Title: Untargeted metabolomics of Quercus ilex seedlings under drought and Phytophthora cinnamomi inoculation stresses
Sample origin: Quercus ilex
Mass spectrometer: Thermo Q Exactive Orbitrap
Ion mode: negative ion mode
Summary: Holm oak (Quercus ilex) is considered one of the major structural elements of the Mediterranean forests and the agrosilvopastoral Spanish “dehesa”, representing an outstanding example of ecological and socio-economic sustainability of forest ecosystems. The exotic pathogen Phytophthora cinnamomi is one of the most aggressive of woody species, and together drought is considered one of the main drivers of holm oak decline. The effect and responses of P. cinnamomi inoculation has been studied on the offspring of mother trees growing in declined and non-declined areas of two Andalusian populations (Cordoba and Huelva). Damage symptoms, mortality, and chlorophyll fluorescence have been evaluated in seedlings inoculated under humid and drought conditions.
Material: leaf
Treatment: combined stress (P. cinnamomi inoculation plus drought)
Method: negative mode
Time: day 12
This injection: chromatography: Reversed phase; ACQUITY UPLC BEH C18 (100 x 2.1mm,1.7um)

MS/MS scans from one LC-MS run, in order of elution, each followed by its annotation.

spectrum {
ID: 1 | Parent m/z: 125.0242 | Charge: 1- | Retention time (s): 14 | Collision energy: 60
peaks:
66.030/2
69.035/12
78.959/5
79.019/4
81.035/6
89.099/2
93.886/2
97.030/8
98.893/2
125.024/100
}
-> Composition C6H5O3-; not identified further. Class: Phenols.
Peak formulas, by exact mass: 69.035: C4H5O- (C2O2 lost); 79.019: C5H3O- (CH2O2 lost); 81.035: C5H5O- (CO2 lost); 97.030: C5H5O2- (CO lost); 125.024: C6H5O3- (precursor)

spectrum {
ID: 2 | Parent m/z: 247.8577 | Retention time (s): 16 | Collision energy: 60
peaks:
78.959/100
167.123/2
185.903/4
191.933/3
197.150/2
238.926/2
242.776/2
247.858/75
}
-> Unknown.

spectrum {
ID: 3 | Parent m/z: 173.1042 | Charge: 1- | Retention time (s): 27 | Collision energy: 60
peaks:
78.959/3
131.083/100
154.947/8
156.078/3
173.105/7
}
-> Composition C6H13N4O2-; not identified further. Class: Carboxylic acids and derivatives.
Peak formulas, by exact mass: 131.083: C5H11N2O2- (CH2N2 lost); 173.105: C6H13N4O2- (precursor)

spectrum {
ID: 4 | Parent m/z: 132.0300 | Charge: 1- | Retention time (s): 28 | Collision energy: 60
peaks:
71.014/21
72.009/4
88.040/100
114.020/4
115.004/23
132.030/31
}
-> Aspartic acid, NC(CC(=O)O)C(=O)O; C4H7NO4, [M-H]-. No standard was run. Class: Carboxylic acids and derivatives.
Ranked candidates for C4H7NO4 [M-H]-: Aspartic acid, NC(CC(=O)O)C(=O)O 97%; none of these 3%
Peak formulas, by exact mass: 71.014: C3H3O2- (CH3NO2 lost); 88.040: C3H6NO2- (CO2 lost); 114.020: C4H4NO3- (H2O lost); 115.004: C4H3O4- (NH3 lost); 132.030: C4H6NO4- (precursor)

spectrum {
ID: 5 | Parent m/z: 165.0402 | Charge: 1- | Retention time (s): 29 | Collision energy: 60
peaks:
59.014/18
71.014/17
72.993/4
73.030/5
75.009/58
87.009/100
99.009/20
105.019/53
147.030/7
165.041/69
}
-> Composition C5H9O6-; not identified further. Class: Organooxygen compounds.
Peak formulas, by exact mass: 59.014: C2H3O2-; 71.014: C3H3O2- (C2H6O4 lost); 72.993: C2HO3- (C3H8O3 lost); 73.030: C3H5O2- (C2H4O4 lost); 75.009: C2H3O3- (C3H6O3 lost); 87.009: C3H3O3- (C2H6O3 lost); 99.009: C4H3O3- (CH6O3 lost); 105.019: C3H5O4- (C2H4O2 lost); 147.030: C5H7O5- (H2O lost); 165.041: C5H9O6- (precursor)

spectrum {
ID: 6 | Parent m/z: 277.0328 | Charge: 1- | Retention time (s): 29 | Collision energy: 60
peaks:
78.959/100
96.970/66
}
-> Composition C6H14O10P-; not identified further. Class: Organic phosphoric acids and derivatives.
Ranked candidates: Xylitol 5-phosphate, O=P(O)(O)OCC(O)C(O)C(O)CO as [M+HCOO]- 30%; O=P(O)(O)OC(O)C(O)C(O)C(O)C(O)CO as [M-H]- 19%; O=P(O)(O)OCC(O)C(O)C(O)C(O)C(O)O as [M-H]- (in silico) 3%; none of these 48%
Peak formulas, by exact mass: 78.959: O3P-; 96.970: H2O4P-

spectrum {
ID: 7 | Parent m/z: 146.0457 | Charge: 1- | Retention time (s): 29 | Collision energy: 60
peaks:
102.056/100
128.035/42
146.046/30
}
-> Composition C5H8NO4-; not identified further. Another ion of the same compound would help confirm this.
Peak formulas, by exact mass: 102.056: C4H8NO2- (CO2 lost); 128.035: C5H6NO3- (H2O lost); 146.046: C5H8NO4- (precursor)

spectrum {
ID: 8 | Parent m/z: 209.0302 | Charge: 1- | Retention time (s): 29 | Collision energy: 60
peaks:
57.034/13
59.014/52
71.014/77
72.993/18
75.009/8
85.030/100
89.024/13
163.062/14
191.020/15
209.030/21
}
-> [M-H]-, C6H10O8, OC(C(O)C(=O)O)C(O)C(O)C(=O)O, Mucic acid [level 2].
Peak formulas, by exact mass: 57.034: C3H5O-; 59.014: C2H3O2- acetate or sugar cross-ring ion; 71.014: C3H3O2-; 72.993: C2HO3-; 75.009: C2H3O3-; 85.030: C4H5O2-; 89.024: C3H5O3-; 191.020: C6H7O7- (H2O lost); 209.030: C6H9O8- (precursor)

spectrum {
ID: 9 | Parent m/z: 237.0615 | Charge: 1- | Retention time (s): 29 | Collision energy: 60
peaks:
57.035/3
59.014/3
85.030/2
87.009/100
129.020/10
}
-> Composition C8H13O8-; not identified further.
Peak formulas, by exact mass: 87.009: C3H3O3-; 129.020: C5H5O4-

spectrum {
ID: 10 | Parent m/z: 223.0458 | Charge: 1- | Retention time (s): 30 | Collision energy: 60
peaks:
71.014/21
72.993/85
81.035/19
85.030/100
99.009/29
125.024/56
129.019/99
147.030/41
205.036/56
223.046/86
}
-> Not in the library, but it fragments like Glucoheptonic acid (O=C(O)C(O)C(O)C(O)C(O)C(O)CO) offset by -2.0157 = -H2. (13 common, 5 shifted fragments) Formula C7H12O8, [M-H]-. The scaffold is a hypothesis.
Peak formulas, by exact mass: 71.014: C3H3O2-; 72.993: C2HO3-; 85.030: C4H5O2-; 99.009: C4H3O3-; 129.019: C5H5O4- (C2H6O4 lost); 205.036: C7H9O7- (H2O lost); 223.046: C7H11O8- (precursor)

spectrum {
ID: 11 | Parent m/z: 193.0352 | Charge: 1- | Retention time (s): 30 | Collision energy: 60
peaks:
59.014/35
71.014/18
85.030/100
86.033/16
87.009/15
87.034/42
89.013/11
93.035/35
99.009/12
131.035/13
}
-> Composition C6H9O7-; not identified further.
Peak formulas, by exact mass: 59.014: C2H3O2-; 71.014: C3H3O2-; 85.030: C4H5O2-; 87.009: C3H3O3-; 99.009: C4H3O3- (C2H6O4 lost); 131.035: C5H7O4- (CH2O3 lost)

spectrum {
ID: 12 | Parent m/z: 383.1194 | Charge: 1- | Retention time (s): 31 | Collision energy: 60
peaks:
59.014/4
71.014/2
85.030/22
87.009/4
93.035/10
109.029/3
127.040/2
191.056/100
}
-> Composition C14H23O12-; not identified further. Class: Organooxygen compounds.
Peak formulas, by exact mass: 85.030: C4H5O2-; 87.009: C3H3O3-; 93.035: C6H5O-; 191.056: C7H11O6-

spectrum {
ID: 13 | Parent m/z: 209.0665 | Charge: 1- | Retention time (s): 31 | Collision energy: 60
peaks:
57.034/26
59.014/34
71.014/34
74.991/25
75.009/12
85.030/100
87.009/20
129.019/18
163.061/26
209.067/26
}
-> Composition C7H13O7-; not identified further. Class: Organooxygen compounds.
Peak formulas, by exact mass: 57.034: C3H5O-; 59.014: C2H3O2-; 71.014: C3H3O2-; 75.009: C2H3O3-; 85.030: C4H5O2-; 87.009: C3H3O3-; 129.019: C5H5O4- (C2H8O3 lost); 163.061: C6H11O5- (CH2O2 lost); 209.067: C7H13O7- (precursor)

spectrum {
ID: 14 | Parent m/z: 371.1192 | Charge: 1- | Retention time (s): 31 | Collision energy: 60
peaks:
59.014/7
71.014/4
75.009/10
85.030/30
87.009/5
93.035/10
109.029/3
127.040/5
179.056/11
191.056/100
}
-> Likely formula C13H24O12 ([M-H]-, ion C13H23O12-).
Peak formulas, by exact mass: 59.014: C2H3O2-; 75.009: C2H3O3-; 85.030: C4H5O2-; 87.009: C3H3O3-; 93.035: C6H5O-; 127.040: C6H7O3-; 179.056: C6H11O6-; 191.056: C7H11O6-

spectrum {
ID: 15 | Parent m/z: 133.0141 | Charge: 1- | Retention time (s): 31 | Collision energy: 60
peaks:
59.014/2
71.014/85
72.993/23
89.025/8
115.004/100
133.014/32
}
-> Composition C4H5O5-; not identified further. Class: Hydroxy acids and derivatives.
Peak formulas, by exact mass: 71.014: C3H3O2- (CH2O3 lost); 72.993: C2HO3- (C2H4O2 lost); 89.025: C3H5O3- (CO2 lost); 115.004: C4H3O4- (H2O lost); 133.014: C4H5O5- (precursor)

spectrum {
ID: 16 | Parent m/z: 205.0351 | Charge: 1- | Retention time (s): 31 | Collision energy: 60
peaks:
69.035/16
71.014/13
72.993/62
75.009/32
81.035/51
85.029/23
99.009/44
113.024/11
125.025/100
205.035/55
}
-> Composition C7H9O7-; not identified further.
Peak formulas, by exact mass: 69.035: C4H5O-; 71.014: C3H3O2-; 72.993: C2HO3-; 75.009: C2H3O3-; 81.035: C5H5O-; 85.029: C4H5O2-; 99.009: C4H3O3-; 113.024: C5H5O3- (C2H4O4 lost); 125.025: C6H5O3- (CH4O4 lost); 205.035: C7H9O7- (precursor)

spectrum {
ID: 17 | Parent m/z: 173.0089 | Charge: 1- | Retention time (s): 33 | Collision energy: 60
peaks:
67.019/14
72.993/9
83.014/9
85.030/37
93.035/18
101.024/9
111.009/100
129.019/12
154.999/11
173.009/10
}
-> Composition C6H5O6-; not identified further.
Peak formulas, by exact mass: 67.019: C4H3O-; 72.993: C2HO3-; 83.014: C4H3O2- (C2H2O4 lost); 85.030: C4H5O2- (C2O4 lost); 101.024: C4H5O3- (C2O3 lost); 111.009: C5H3O3- (CH2O3 lost); 129.019: C5H5O4- (CO2 lost); 173.009: C6H5O6- (precursor)

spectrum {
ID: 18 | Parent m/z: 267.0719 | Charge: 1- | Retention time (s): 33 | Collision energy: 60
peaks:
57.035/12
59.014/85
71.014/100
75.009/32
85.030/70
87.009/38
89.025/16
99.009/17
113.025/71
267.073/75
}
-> Composition C9H15O9-; not identified further.
Peak formulas, by exact mass: 57.035: C3H5O-; 59.014: C2H3O2-; 71.014: C3H3O2-; 75.009: C2H3O3-; 85.030: C4H5O2-; 87.009: C3H3O3-; 89.025: C3H5O3-; 99.009: C4H3O3-; 113.025: C5H5O3-; 267.073: C9H15O9- (precursor)

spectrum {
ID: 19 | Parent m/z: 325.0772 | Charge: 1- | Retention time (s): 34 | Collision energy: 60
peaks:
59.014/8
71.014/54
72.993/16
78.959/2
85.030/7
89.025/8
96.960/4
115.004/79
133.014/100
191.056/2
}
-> Likely formula C11H18O11 ([M-H]-, ion C11H17O11-).
Peak formulas, by exact mass: 59.014: C2H3O2-; 71.014: C3H3O2-; 72.993: C2HO3-; 85.030: C4H5O2-; 89.025: C3H5O3-; 115.004: C4H3O4-; 133.014: C4H5O5-

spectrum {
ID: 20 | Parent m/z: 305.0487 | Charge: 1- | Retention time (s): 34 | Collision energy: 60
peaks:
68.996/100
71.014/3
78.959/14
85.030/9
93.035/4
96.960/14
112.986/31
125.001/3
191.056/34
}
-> Composition C9H12F3O8-; not identified further. Another ion of the same compound would help confirm this.
Peak formulas, by exact mass: 68.996: CF3-; 85.030: C4H5O2-; 93.035: C6H5O-; 112.986: C2F3O2-; 191.056: C7H11O6-

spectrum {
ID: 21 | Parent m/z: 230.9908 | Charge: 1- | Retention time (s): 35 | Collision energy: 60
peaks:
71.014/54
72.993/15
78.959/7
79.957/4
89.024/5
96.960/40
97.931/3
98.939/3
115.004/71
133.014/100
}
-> Likely formula C4H9O9P ([M-H]-, ion C4H8O9P-).
Peak formulas, by exact mass: 71.014: C3H3O2-; 72.993: C2HO3-; 78.959: O3P-; 89.024: C3H5O3-; 115.004: C4H3O4-; 133.014: C4H5O5- (H3PO4 lost)

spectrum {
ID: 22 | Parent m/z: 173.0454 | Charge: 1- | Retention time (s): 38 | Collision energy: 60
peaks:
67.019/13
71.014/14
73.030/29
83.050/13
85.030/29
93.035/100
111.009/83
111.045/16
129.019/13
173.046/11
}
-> Composition C7H9O5-; not identified further.
Peak formulas, by exact mass: 67.019: C4H3O-; 71.014: C3H3O2-; 73.030: C3H5O2-; 83.050: C5H7O- (C2H2O4 lost); 85.030: C4H5O2- (C3H4O3 lost); 93.035: C6H5O- (CH4O4 lost); 111.009: C5H3O3- (C2H6O2 lost); 111.045: C6H7O2- (CH2O3 lost); 129.019: C5H5O4- (C2H4O lost); 173.046: C7H9O5- (precursor)

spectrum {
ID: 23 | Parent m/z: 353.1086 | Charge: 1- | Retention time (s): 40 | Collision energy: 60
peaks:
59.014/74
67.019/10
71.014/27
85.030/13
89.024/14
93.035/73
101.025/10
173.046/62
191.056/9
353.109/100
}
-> Likely formula C13H22O11 ([M-H]-, ion C13H21O11-). Class: Organooxygen compounds.
Ranked candidates for C13H22O11 [M-H]-: O=C(O)C1(O)CC(O)C(OC2OC(CO)C(O)C(O)C2O)C(O)C1 (in silico) 8%; O=C(O)C1(OC2OC(CO)C(O)C(O)C2O)CC(O)C(O)C(O)C1 (in silico) 5%; O=C(O)C1(O)CC(O)C(O)C(OC2OC(CO)C(O)C(O)C2O)C1 (in silico) 3%; none of these 84%
Peak formulas, by exact mass: 59.014: C2H3O2-; 67.019: C4H3O-; 71.014: C3H3O2-; 85.030: C4H5O2-; 89.024: C3H5O3-; 93.035: C6H5O-; 101.025: C4H5O3-; 173.046: C7H9O5-; 191.056: C7H11O6-; 353.109: C13H21O11- (precursor)

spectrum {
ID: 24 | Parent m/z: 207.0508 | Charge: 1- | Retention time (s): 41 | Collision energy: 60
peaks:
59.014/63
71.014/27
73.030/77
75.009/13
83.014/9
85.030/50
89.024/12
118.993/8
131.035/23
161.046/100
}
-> Composition C7H11O7-; not identified further.
Peak formulas, by exact mass: 59.014: C2H3O2-; 71.014: C3H3O2-; 73.030: C3H5O2-; 75.009: C2H3O3-; 83.014: C4H3O2-; 85.030: C4H5O2-; 89.024: C3H5O3-; 131.035: C5H7O4- (C2H4O3 lost); 161.046: C6H9O5- (CH2O2 lost)

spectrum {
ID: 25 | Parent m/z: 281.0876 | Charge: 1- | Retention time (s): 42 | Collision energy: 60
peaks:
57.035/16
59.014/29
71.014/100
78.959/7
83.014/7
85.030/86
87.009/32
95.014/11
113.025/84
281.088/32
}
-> Likely formula C10H18O9 ([M-H]-, ion C10H17O9-).
Peak formulas, by exact mass: 57.035: C3H5O-; 59.014: C2H3O2-; 71.014: C3H3O2-; 83.014: C4H3O2-; 85.030: C4H5O2-; 87.009: C3H3O3-; 95.014: C5H3O2-; 113.025: C5H5O3-; 281.088: C10H17O9- (precursor)

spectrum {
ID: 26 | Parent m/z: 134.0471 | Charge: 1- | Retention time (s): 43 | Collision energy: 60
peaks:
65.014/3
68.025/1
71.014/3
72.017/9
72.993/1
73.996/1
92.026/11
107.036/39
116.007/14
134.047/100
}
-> Adenine, Nc1nc[nH]c2ncnc1-2; C5H5N5, [M-H]-. No standard was run.
Ranked candidates for C5H5N5 [M-H]-: Adenine, Nc1nc[nH]c2ncnc1-2 90%; none of these 10%
Peak formulas, by exact mass: 65.014: C3HN2- (C2H3N3 lost); 92.026: C4H2N3- (CH2N2 lost); 107.036: C4H3N4- (HCN lost); 134.047: C5H4N5- (precursor)

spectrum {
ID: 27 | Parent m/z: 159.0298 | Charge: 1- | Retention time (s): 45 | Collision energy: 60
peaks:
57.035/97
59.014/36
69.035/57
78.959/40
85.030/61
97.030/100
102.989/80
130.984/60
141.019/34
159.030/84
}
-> Composition C6H7O5-; not identified further.
Peak formulas, by exact mass: 57.035: C3H5O-; 59.014: C2H3O2-; 69.035: C4H5O- (C2H2O4 lost); 85.030: C4H5O2- (C2H2O3 lost); 97.030: C5H5O2- (CH2O3 lost); 141.019: C6H5O4- (H2O lost); 159.030: C6H7O5- (precursor)

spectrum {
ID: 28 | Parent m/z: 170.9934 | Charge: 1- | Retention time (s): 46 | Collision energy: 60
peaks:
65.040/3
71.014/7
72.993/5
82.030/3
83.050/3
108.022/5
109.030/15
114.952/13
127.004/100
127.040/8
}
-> Likely formula C6H4O6 ([M-H]-, ion C6H3O6-).
Ranked candidates for C6H4O6 [M-H]-: 4,5-dihydroxy-6-oxopyran-2-carboxylic acid, O=C(O)c1cc(O)c(O)c(=O)o1 26%; 6-hydroxy-2,3,4,5-tetraoxohexanal, O=CC(=O)C(=O)C(=O)C(=O)CO 13%; 4,5-dihydroxy-6-oxopyran-3-carboxylic acid, O=C(O)c1coc(=O)c(O)c1O 10%; none of these 51%
Peak formulas, by exact mass: 71.014: C3H3O2- (C3O4 lost); 72.993: C2HO3- (C4H2O3 lost); 127.004: C5H3O4- (CO2 lost)

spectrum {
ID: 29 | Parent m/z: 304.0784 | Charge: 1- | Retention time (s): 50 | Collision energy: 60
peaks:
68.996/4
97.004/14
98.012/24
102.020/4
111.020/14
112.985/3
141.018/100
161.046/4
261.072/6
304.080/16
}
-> Tentative composition C10H14N3O8-.
Peak formulas, by exact mass: 97.004: C3HN2O2-; 98.012: C3H2N2O2-•; 111.020: C4H3N2O2-; 141.018: C4H3N3O3-•; 161.046: C6H9O5-; 261.072: C9H13N2O7- (HNCO lost); 304.080: C10H14N3O8- (precursor)

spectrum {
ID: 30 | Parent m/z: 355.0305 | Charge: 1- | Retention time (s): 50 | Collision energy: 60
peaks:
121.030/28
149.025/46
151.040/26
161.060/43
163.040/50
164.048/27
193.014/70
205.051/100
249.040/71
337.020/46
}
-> Neutral formula C14H12O11 ([M-H]-); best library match Chebulic acid, SMILES OC(=O)C(CC(=O)O)C1c2c(cc(O)c(O)c2O)C(=O)OC1C(=O)O.
Peak formulas, by exact mass: 121.030: C7H5O2-; 149.025: C8H5O3-; 151.040: C8H7O3-; 161.060: C10H9O2-; 163.040: C9H7O3-; 164.048: C9H8O3-•; 193.014: C9H5O5-; 205.051: C11H9O4-; 249.040: C12H9O6-; 337.020: C14H9O10- (H2O lost)
